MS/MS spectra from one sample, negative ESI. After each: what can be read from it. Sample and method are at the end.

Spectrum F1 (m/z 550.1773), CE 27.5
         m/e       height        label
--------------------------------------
     221.118        1.000  C13H17O3-
     203.108        0.640  C13H15O2-
      59.014        0.411    C2H3O2-
      61.988        0.307
     151.077        0.197   C9H11O2-
     163.077        0.171  C10H11O2-
     193.051        0.155   C10H9O4-
     179.108        0.134  C11H15O2-
      57.034        0.127     C3H5O-
     134.038        0.124   C8H6O2-•
     389.125        0.114  C20H21O8-
      71.014        0.110    C3H3O2-
     101.025        0.099    C4H5O3-
     222.122        0.093
Annotation: Precursor ion composition C22H32NO15-; no structure assigned.

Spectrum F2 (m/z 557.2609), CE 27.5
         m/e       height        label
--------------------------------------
      59.014        1.000    C2H3O2-
     513.270        0.691 C26H41O10-
      71.014        0.168    C3H3O2-
      73.029        0.132    C3H5O2-
     101.025        0.118    C4H5O3-
     514.273        0.110
      61.988        0.083
     291.196        0.075  C18H27O3-
      89.025        0.058    C3H5O3-
     113.025        0.049    C5H5O3-
      83.014        0.039
     495.260        0.036
     471.257        0.034
      85.030        0.031
Annotation: Ion C27H41O12-, likely [M-H]- of C27H42O12; structure open. Class: Fatty Acyls.

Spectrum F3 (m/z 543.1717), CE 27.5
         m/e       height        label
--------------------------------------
     175.025        1.000    C6H7O6-
     381.119        0.645  C18H21O9-
     115.004        0.428    C4H3O4-
     543.171        0.332 C24H31O14- precursor
      59.014        0.311    C2H3O2-
     179.108        0.217  C11H15O2-
      71.014        0.200    C3H3O2-
      87.009        0.192    C3H3O3-
     223.098        0.106  C12H15O4-
      85.030        0.105    C4H5O2-
     113.025        0.087    C5H5O3-
     157.014        0.079    C6H5O5-
     101.025        0.078    C4H5O3-
     382.123        0.076
Annotation: Ion C24H31O14-, likely [M-H]- of C24H32O14; structure open.

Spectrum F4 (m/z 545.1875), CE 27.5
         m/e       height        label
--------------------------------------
      88.988        1.000     C2HO4-
      60.993        0.139      CHO3-
      59.014        0.088    C2H3O2-
      71.014        0.034
     101.024        0.023
      61.988        0.022
      73.030        0.018
      89.991        0.013
     113.025        0.013
      85.029        0.011
      87.009        0.011
      89.024        0.011
     115.004        0.011
      83.014        0.010
Annotation: Ion formula probably C24H33O14-.

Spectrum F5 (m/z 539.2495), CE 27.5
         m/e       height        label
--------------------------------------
      59.014        1.000    C2H3O2-
      71.014        0.326    C3H3O2-
     101.025        0.227    C4H5O3-
     453.250        0.216  C24H37O8-
      73.030        0.179    C3H5O2-
     435.239        0.158  C24H35O7-
      61.988        0.146
     113.025        0.135    C5H5O3-
      89.025        0.120    C3H5O3-
     495.260        0.120  C26H39O9-
      85.030        0.077    C4H5O2-
      83.014        0.072    C4H3O2-
     119.035        0.048    C4H7O4-
     161.046        0.048    C6H9O5-
Annotation: Level 3: related to the [M-H]- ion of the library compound, C=C1C(OC2OC(CO)C(O)C(O)C2O)CC2C(C)(C)C(O)CCC2(C)C1CCC(C)=CCOC(=O)CC(=O)O, with -C2H6 (-30.0470 Da). Formula C27H40O11, [M-H]-. The link is tentative.

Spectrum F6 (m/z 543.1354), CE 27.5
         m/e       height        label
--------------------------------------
     221.046        1.000   C11H9O5-
     133.066        0.990     C9H9O-
     321.062        0.509  C15H13O8-
     465.104        0.509 C21H21O12-
     177.056        0.508   C10H9O3-
     383.099        0.445 C17H19O10-
     303.051        0.422  C15H11O7-
     261.040        0.334   C13H9O6-
      83.014        0.216    C4H3O2-
     217.050        0.193   C12H9O4-
     115.004        0.165    C4H3O4-
      93.035        0.155     C6H5O-
     215.072        0.151  C13H11O3-
     119.050        0.134     C8H7O-
Annotation: Ion C23H27O15-, likely [M+CH3COO]- of C21H24O13; structure open.

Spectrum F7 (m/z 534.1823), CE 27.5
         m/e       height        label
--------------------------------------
      59.014        1.000    C2H3O2-
      61.988        0.954
     101.025        0.481    C4H5O3-
      73.030        0.433    C3H5O2-
     427.197        0.403  C21H31O9-
      71.014        0.323    C3H3O2-
     161.046        0.183    C6H9O5-
     113.025        0.162    C5H5O3-
     385.187        0.138  C19H29O8-
     205.124        0.136  C13H17O2-
      89.024        0.131    C3H5O3-
      83.014        0.130    C4H3O2-
     367.176        0.125  C19H27O7-
     149.046        0.097    C5H9O5-
Annotation: Formula only (level 4): ion C22H32NO14-; adduct uncertain.

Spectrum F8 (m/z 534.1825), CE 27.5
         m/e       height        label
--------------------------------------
      59.014        1.000    C2H3O2-
      61.988        0.828
     101.025        0.400    C4H5O3-
      73.030        0.370    C3H5O2-
      71.014        0.276    C3H3O2-
     427.197        0.239  C21H31O9-
     153.092        0.225   C9H13O2-
     161.046        0.202    C6H9O5-
     205.124        0.163  C13H17O2-
     113.025        0.151    C5H5O3-
      89.025        0.107    C3H5O3-
     149.046        0.098    C5H9O5-
     367.176        0.097  C19H27O7-
      83.014        0.090    C4H3O2-
Annotation: Level 4: C22H32NO14-.

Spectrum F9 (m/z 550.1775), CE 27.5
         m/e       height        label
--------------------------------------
      61.988        1.000
      59.014        0.399    C2H3O2-
     359.150        0.280  C20H23O6-
      71.014        0.175    C3H3O2-
     203.108        0.164  C13H15O2-
     101.025        0.148    C4H5O3-
      73.030        0.117    C3H5O2-
     490.302        0.076
      89.024        0.065    C3H5O3-
     113.024        0.064    C5H5O3-
      85.030        0.060    C4H5O2-
     221.118        0.058  C13H17O3-
     275.129        0.054  C16H19O4-
     161.046        0.049    C6H9O5-
Annotation: The ion is best explained as C22H32NO15-.

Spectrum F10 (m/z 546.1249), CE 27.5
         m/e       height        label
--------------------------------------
     250.072        1.000 C12H12NO5-
     132.030        0.977   C4H6NO4-
     133.014        0.764    C4H5O5-
      88.040        0.743   C3H6NO2-
     115.004        0.388    C4H3O4-
     135.045        0.225    C8H7O2-
      71.014        0.222    C3H3O2-
     179.035        0.177    C9H7O4-
      59.014        0.113    C2H3O2-
     174.020        0.102
     251.075        0.092
      89.025        0.068    C3H5O3-
     101.025        0.061    C4H5O3-
     114.020        0.054   C4H4NO3-
Annotation: Best formula C25H25NO13 as [M-H]-; not identified further.

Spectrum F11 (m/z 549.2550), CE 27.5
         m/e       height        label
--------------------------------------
      59.014        1.000    C2H3O2-
     505.265        0.939 C24H41O11-
     506.269        0.157
      71.014        0.114    C3H3O2-
     101.024        0.099    C4H5O3-
      61.988        0.069
      85.030        0.067    C4H5O2-
      73.029        0.051    C3H5O2-
     487.255        0.048 C24H39O10-
     463.253        0.047
     113.025        0.042    C5H5O3-
      83.014        0.032
      89.025        0.025
     391.271        0.023
Annotation: Ion C25H41O13-, likely [M-H]- of C25H42O13; structure open.

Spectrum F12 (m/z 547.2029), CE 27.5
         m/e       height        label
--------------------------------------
      59.014        1.000    C2H3O2-
     135.030        0.575    C4H7O5-
      71.014        0.370    C3H3O2-
     547.200        0.295 C24H35O14- precursor
     179.108        0.269  C11H15O2-
     101.025        0.247    C4H5O3-
      89.025        0.224    C3H5O3-
      73.030        0.194    C3H5O2-
     385.150        0.176  C18H25O9-
     223.098        0.166  C12H15O4-
      75.009        0.160    C2H3O3-
     367.140        0.132  C18H23O8-
     113.025        0.119    C5H5O3-
      61.988        0.112
Annotation: Ion formula C24H35O14-; adduct and structure open.

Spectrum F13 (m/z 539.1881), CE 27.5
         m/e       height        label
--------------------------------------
     539.188        1.000 C24H31N2O12- precursor
     175.025        0.516    C6H7O6-
      59.014        0.452    C2H3O2-
     115.004        0.363    C4H3O4-
      71.014        0.350    C3H3O2-
     131.046        0.334  C4H7N2O3-
      61.988        0.329
     114.020        0.216   C4H4NO3-
     155.046        0.204  C6H7N2O3-
      87.009        0.187    C3H3O3-
      58.030        0.176    C2H4NO-
     113.036        0.170  C4H5N2O2-
      96.009        0.162   C4H2NO2-
     381.167        0.154 C18H25N2O7-
Annotation: Ion formula C24H31N2O12-; adduct and structure open.

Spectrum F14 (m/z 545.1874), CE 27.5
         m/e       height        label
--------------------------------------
      88.988        1.000     C2HO4-
      60.993        0.139      CHO3-
      59.014        0.135    C2H3O2-
      71.014        0.049    C3H3O2-
      73.030        0.039
     101.025        0.037
     501.233        0.036
      61.988        0.020
     113.025        0.017
      83.014        0.016
      89.024        0.016
     323.186        0.016
      87.009        0.014
      89.992        0.013
Annotation: Ion formula probably C24H33O14-.

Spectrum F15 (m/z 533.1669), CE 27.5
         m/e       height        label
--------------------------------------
     353.103        1.000  C20H17O6-
      61.988        0.312
     338.080        0.250 C19H14O6-•
     279.066        0.245  C17H11O4-
     323.056        0.235  C18H11O6-
     251.071        0.175  C16H11O3-
      59.014        0.168    C2H3O2-
     354.107        0.133
     295.062        0.088  C17H11O5-
      71.014        0.083    C3H3O2-
     263.071        0.083  C17H11O3-
     322.085        0.076
     294.090        0.075
     264.078        0.052
Annotation: Ion formula C26H29O12-; adduct and structure open.

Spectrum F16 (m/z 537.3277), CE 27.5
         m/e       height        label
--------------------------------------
     537.327        1.000 C26H49O11- precursor
     375.275        0.248  C20H39O6-
      59.014        0.130    C2H3O2-
     357.265        0.120  C20H37O5-
      71.014        0.081    C3H3O2-
     101.025        0.048    C4H5O3-
      89.025        0.036    C3H5O3-
     376.278        0.034
      85.030        0.027    C4H5O2-
     113.025        0.021    C5H5O3-
     358.268        0.016
      73.029        0.015    C3H5O2-
      83.014        0.015    C4H3O2-
      57.034        0.014     C3H5O-
Annotation: Ion C26H49O11-, likely [M-H]- of C26H50O11; structure open.

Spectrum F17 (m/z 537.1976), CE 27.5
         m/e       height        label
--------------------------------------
     327.124        1.000  C19H19O5-
      59.014        0.334    C2H3O2-
     339.124        0.327  C20H19O5-
      89.025        0.298    C3H5O3-
      71.014        0.257    C3H3O2-
     165.056        0.194    C9H9O3-
     312.100        0.190 C18H16O5-•
     149.025        0.170    C8H5O3-
     195.066        0.157  C10H11O4-
     101.024        0.153    C4H5O3-
     357.134        0.147  C20H21O6-
     150.033        0.142   C8H6O3-•
     151.040        0.140    C8H7O3-
     109.030        0.139    C6H5O2-
Annotation: Ion C26H33O12-, likely [M-H]- of C26H34O12; structure open.

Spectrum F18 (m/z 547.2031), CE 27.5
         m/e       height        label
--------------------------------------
      59.014        1.000    C2H3O2-
     179.108        0.418  C11H15O2-
      71.014        0.392    C3H3O2-
     547.203        0.337 C24H35O14- precursor
     223.098        0.260  C12H15O4-
      89.025        0.244    C3H5O3-
     101.025        0.240    C4H5O3-
     367.140        0.202  C18H23O8-
      73.030        0.152    C3H5O2-
     135.030        0.142    C4H7O5-
      61.988        0.138
     295.119        0.133  C15H19O6-
     113.025        0.108    C5H5O3-
     119.035        0.089    C4H7O4-
Annotation: Ion formula C24H35O14-; adduct and structure open.

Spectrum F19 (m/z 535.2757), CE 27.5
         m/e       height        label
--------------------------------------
     491.286        1.000 C24H43O10-
      59.014        0.428    C2H3O2-
     449.275        0.358  C22H41O9-
      61.988        0.349
     287.223        0.273  C16H31O4-
      71.014        0.171    C3H3O2-
     492.289        0.156
     431.265        0.146  C22H39O8-
     101.025        0.105    C4H5O3-
      85.029        0.072    C4H5O2-
     113.025        0.056    C5H5O3-
     450.280        0.053
      73.030        0.051    C3H5O2-
      87.009        0.045    C3H3O3-
Annotation: Ion formula C25H43O12-; adduct and structure open.

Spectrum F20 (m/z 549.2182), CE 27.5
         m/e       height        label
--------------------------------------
     489.198        1.000 C22H33O12-
      71.014        0.581    C3H3O2-
     101.025        0.330    C4H5O3-
     161.046        0.278    C6H9O5-
     139.077        0.273
     357.155        0.265  C17H25O8-
      59.014        0.230    C2H3O2-
      85.030        0.206    C4H5O2-
      89.025        0.199    C3H5O3-
     113.025        0.186    C5H5O3-
      73.030        0.154    C3H5O2-
     490.201        0.150
      83.014        0.064
      99.009        0.063    C4H3O3-
Annotation: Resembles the [M+CH3COO]- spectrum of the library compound (CC1(C)C2CC=C(COC3OC(COC4OCC(O)(CO)C4O)C(O)C(O)C3O)C1C2, m/z 505.2291); the precursor differs by +CO2. Formula C22H34O12, [M+CH3COO]-. The scaffold is a hypothesis.

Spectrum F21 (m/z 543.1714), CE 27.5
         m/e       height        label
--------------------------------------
     543.171        1.000 C24H31O14- precursor
      59.014        0.751    C2H3O2-
     175.025        0.636    C6H7O6-
     135.030        0.558    C4H7O5-
     115.004        0.385    C4H3O4-
     385.150        0.283  C18H25O9-
      87.009        0.224    C3H3O3-
     223.134        0.200  C13H19O3-
      71.014        0.172    C3H3O2-
     425.146        0.156 C20H25O10-
      75.009        0.150    C2H3O3-
     157.014        0.136    C6H5O5-
     267.124        0.082  C14H19O5-
      61.988        0.078
Annotation: Ion formula C24H31O14-; adduct and structure open.

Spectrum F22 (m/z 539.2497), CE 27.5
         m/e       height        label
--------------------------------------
      59.014        1.000    C2H3O2-
      71.014        0.295    C3H3O2-
     101.025        0.242    C4H5O3-
     453.249        0.208  C24H37O8-
      73.030        0.173    C3H5O2-
     435.239        0.137  C24H35O7-
     495.261        0.134  C26H39O9-
      61.988        0.128
      89.025        0.123    C3H5O3-
     113.025        0.114    C5H5O3-
      85.030        0.078    C4H5O2-
      83.014        0.068    C4H3O2-
     161.046        0.050    C6H9O5-
     119.035        0.044    C4H7O4-
Annotation: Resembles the [M-H]- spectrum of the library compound (C=C1C(OC2OC(CO)C(O)C(O)C2O)CC2C(C)(C)C(O)CCC2(C)C1CCC(C)=CCOC(=O)CC(=O)O, m/z 569.2967); the precursor differs by -C2H6. So [M-H]- of C27H40O11. Treat the relationship as a lead only.

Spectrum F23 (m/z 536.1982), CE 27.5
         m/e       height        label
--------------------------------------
      59.014        1.000    C2H3O2-
      61.988        0.969
     429.213        0.189  C21H33O9-
      71.014        0.178    C3H3O2-
     101.025        0.128    C4H5O3-
     369.191        0.107  C19H29O7-
     113.025        0.092    C5H5O3-
      88.988        0.091     C2HO4-
      89.024        0.087    C3H5O3-
      73.029        0.068    C3H5O2-
     387.203        0.061  C19H31O8-
      85.030        0.051    C4H5O2-
     161.046        0.049    C6H9O5-
     225.150        0.045  C13H21O3-
Annotation: Level 4: C22H34NO14-.

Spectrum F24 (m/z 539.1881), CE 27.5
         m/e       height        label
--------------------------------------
     539.188        1.000 C24H31N2O12- precursor
     175.025        0.516    C6H7O6-
      59.014        0.452    C2H3O2-
     115.004        0.363    C4H3O4-
      71.014        0.350    C3H3O2-
     131.046        0.334  C4H7N2O3-
      61.988        0.329
     114.020        0.216   C4H4NO3-
     155.046        0.204  C6H7N2O3-
      87.009        0.187    C3H3O3-
      58.030        0.176    C2H4NO-
     113.036        0.170  C4H5N2O2-
      96.009        0.162   C4H2NO2-
     381.167        0.154 C18H25N2O7-
Annotation: Ion formula C24H31N2O12-; adduct and structure open.

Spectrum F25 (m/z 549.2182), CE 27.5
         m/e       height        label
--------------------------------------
     489.198        1.000 C22H33O12-
      59.014        0.585    C2H3O2-
      71.014        0.575    C3H3O2-
      89.025        0.486    C3H5O3-
     357.155        0.337  C17H25O8-
     101.025        0.272    C4H5O3-
      85.030        0.184    C4H5O2-
     490.201        0.177
     113.025        0.172    C5H5O3-
     161.046        0.143    C6H9O5-
     149.046        0.113    C5H9O5-
      73.030        0.110    C3H5O2-
     119.035        0.108
     131.035        0.085    C5H7O4-
Annotation: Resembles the [M+CH3COO]- spectrum of a known compound (CC1(C)C2CC=C(COC3OC(COC4OCC(O)(CO)C4O)C(O)C(O)C3O)C1C2, m/z 505.2291); the precursor differs by +CO2. Likely C22H34O12, observed as [M+CH3COO]-. The link is tentative.

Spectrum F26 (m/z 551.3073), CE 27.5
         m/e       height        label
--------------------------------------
     551.307        1.000 C26H47O12- precursor
      59.014        0.581    C2H3O2-
      71.014        0.195    C3H3O2-
     101.025        0.140    C4H5O3-
      89.025        0.128    C3H5O3-
      61.988        0.081
     113.025        0.079    C5H5O3-
      85.030        0.057    C4H5O2-
     119.035        0.056    C4H7O4-
      73.030        0.055    C3H5O2-
     389.255        0.049  C20H37O7-
     293.213        0.034  C18H29O3-
      83.014        0.030    C4H3O2-
     491.285        0.029 C24H43O10-
Annotation: Ion formula C26H47O12-; adduct and structure open. Class: Fatty Acyls.

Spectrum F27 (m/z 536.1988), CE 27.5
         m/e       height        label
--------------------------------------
      61.988        1.000
      59.014        0.823    C2H3O2-
     369.192        0.181  C19H29O7-
     429.213        0.153  C21H33O9-
      71.014        0.143    C3H3O2-
      88.988        0.104     C2HO4-
     101.025        0.093    C4H5O3-
     113.025        0.082    C5H5O3-
     225.150        0.073  C13H21O3-
     207.139        0.067  C13H19O2-
     161.046        0.065    C6H9O5-
      89.025        0.061    C3H5O3-
      73.030        0.057    C3H5O2-
      85.030        0.052    C4H5O2-
Annotation: Formula only (level 4): ion C22H34NO14-; adduct uncertain.

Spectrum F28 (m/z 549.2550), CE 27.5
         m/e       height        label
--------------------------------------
     505.265        1.000 C24H41O11-
     463.255        0.243 C22H39O10-
     301.202        0.167  C16H29O5-
     445.244        0.161  C22H37O9-
     506.269        0.144
     221.191        0.141   C15H25O-
      59.014        0.136    C2H3O2-
     283.191        0.134  C16H27O4-
      71.014        0.125    C3H3O2-
     265.181        0.082  C16H25O3-
      87.009        0.055    C3H3O3-
     101.025        0.043    C4H5O3-
      85.030        0.034
      61.988        0.031
Annotation: Ion formula C25H41O13-; adduct and structure open.

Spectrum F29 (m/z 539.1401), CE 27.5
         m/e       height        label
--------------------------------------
     175.025        1.000    C6H7O6-
     115.004        0.652    C4H3O4-
     381.119        0.622  C18H21O9-
      59.014        0.579    C2H3O2-
     539.140        0.499 C24H27O14- precursor
      87.009        0.340    C3H3O3-
      71.014        0.339    C3H3O2-
      61.988        0.314
      85.030        0.143    C4H5O2-
     179.108        0.126  C11H15O2-
     101.025        0.116    C4H5O3-
     113.025        0.110    C5H5O3-
     157.014        0.106    C6H5O5-
      73.030        0.084    C3H5O2-
Annotation: Ion formula probably C24H27O14-.

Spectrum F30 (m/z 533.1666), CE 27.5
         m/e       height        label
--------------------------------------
     353.103        1.000  C20H17O6-
      61.988        0.289
     338.080        0.250 C19H14O6-•
     279.066        0.215  C17H11O4-
     323.056        0.193  C18H11O6-
      59.014        0.165    C2H3O2-
     251.071        0.145  C16H11O3-
     354.107        0.124
     263.071        0.077  C17H11O3-
     295.061        0.075  C17H11O5-
      71.014        0.071    C3H3O2-
     294.090        0.068
     322.085        0.061
     264.079        0.049
Annotation: Ion formula C26H29O12-; adduct and structure open.

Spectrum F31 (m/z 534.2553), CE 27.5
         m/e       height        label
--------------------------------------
      61.988        1.000
      59.014        0.055    C2H3O2-
     471.261        0.046
      71.014        0.020
     491.284        0.017
     101.025        0.010
Annotation: Ion formula probably C24H40NO12-.

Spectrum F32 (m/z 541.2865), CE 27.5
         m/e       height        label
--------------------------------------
     481.265        1.000 C22H41O11-
      59.014        0.501    C2H3O2-
     101.025        0.312    C4H5O3-
      71.014        0.294    C3H3O2-
      89.025        0.183    C3H5O3-
     482.268        0.144
     113.025        0.122    C5H5O3-
      85.030        0.106    C4H5O2-
     119.035        0.093    C4H7O4-
      61.988        0.074
     319.212        0.067  C16H31O6-
      73.030        0.062    C3H5O2-
      99.009        0.057    C4H3O3-
     179.056        0.043   C6H11O6-
Annotation: Ion formula C24H45O13-; adduct and structure open.

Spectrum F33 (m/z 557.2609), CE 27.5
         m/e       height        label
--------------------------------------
     513.270        1.000 C26H41O10-
      59.014        0.737    C2H3O2-
      71.014        0.349    C3H3O2-
      73.030        0.251    C3H5O2-
     101.025        0.235    C4H5O3-
      61.988        0.232
     514.274        0.172
     291.196        0.156  C18H27O3-
     471.259        0.119  C24H39O9-
      89.025        0.099    C3H5O3-
     113.025        0.088    C5H5O3-
      83.014        0.084    C4H3O2-
     115.040        0.084    C5H7O3-
      85.030        0.071    C4H5O2-
Annotation: Ion formula C27H41O12-; adduct and structure open.

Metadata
Species named by the depositors: Carica papaya
MS platform: Q Exactive
Project: Reference metabolome of Carica papaya, several tissues, redundant spectra removed
